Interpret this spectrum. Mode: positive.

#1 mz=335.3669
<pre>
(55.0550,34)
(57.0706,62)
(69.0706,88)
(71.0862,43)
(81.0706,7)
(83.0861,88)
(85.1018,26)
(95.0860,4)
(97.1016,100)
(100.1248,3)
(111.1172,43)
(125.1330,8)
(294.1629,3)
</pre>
Ion formula probably C24H47+. Retention time: 1426 s.
Peaks: 55.0550 = C4H7+; 57.0706 = C4H9+; 69.0706 = C5H9+; 71.0862 = C5H11+; 81.0706 = C6H9+; 83.0861 = C6H11+; 85.1018 = C6H13+; 95.0860 = C7H11+; 97.1016 = C7H13+; 111.1172 = C8H15+; 125.1330 = C9H17+

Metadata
Organism or sample type: Caenorhabditis elegans
Acquired on: Q Exactive HF
Material: worm body (endo-metabolome)
Genotype: glo-1 null mutant
Method: MS2 acquisition: top5
Title: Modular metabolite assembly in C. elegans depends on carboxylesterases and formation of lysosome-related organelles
